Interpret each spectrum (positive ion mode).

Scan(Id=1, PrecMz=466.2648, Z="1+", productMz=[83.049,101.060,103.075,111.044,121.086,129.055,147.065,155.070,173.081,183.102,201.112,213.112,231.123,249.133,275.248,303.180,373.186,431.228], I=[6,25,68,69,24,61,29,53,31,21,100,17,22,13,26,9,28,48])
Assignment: Ion C21H40NO10+, likely [M+NH4]+ of C21H36O10; structure open. Class: Carboxylic acids and derivatives. (p = 0.99). It comes off at 479 s.
Annotated peaks: 83.049 C5H7O+; 101.060 C5H9O2+; 103.075 C5H11O2+; 111.044 C6H7O2+; 121.086 C5H13O3+; 155.070 C8H11O3+; 173.081 C8H13O4+; 183.102 C10H15O3+; 201.112 C10H17O4+; 213.112 C11H17O4+; 231.123 C11H19O5+; 249.133 C11H21O6+; 303.180 C15H27O6+; 373.186 C18H29O8+ (C3H11NO2 lost); 431.228 C21H35O9+ (H2O + NH3 lost)

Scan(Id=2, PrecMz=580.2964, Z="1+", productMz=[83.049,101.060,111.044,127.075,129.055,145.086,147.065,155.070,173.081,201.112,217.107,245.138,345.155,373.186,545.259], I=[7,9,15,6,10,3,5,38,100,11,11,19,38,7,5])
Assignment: Ion C26H46NO13+, likely [M+NH4]+ of C26H42O13; structure open. (p = 0.97). It comes off at 478 s.
Annotated peaks: 83.049 C5H7O+; 101.060 C5H9O2+; 111.044 C6H7O2+; 127.075 C7H11O2+; 155.070 C8H11O3+; 173.081 C8H13O4+; 201.112 C10H17O4+; 217.107 C10H17O5+; 245.138 C12H21O5+; 345.155 C16H25O8+; 373.186 C18H29O8+; 545.259 C26H41O12+ (H2O + NH3 lost)

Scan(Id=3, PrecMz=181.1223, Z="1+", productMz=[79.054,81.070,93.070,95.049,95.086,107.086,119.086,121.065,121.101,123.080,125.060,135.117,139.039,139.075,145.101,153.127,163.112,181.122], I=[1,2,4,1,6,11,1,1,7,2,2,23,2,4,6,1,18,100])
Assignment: Putatively Dihydroactinidiolide (C11H16O2, [M+H]+): CC1(C)CCCC2(C)OC(=O)C=C12. Belongs to Benzofurans. It comes off at 480 s.
Annotated peaks: 79.054 C6H7+; 81.070 C6H9+; 93.070 C7H9+ (C4H8O2 lost); 95.086 C7H11+ (C4H6O2 lost); 107.086 C8H11+ (C3H6O2 lost); 119.086 C9H11+ (C2H6O2 lost); 121.065 C8H9O+ (C3H8O lost); 121.101 C9H13+ (C2H4O2 lost); 123.080 C8H11O+ (C3H6O lost); 125.060 C7H9O2+ (C4H8 lost); 135.117 C10H15+ (CH2O2 lost); 139.075 C8H11O2+ (C3H6 lost); 145.101 C11H13+ (2 H2O lost); 153.127 C10H17O+ (CO lost); 163.112 C11H15O+ (H2O lost); 181.122 precursor

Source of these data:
Source given for the study: environmental samples
Acquired on: Q Exactive
Study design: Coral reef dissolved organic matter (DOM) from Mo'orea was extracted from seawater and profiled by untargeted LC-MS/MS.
Material: seawater DOM (PPL extract)
Setting: coral reef, Mo'orea
Method: Q Exactive LC-MS/MS, PPL extract
Dataset: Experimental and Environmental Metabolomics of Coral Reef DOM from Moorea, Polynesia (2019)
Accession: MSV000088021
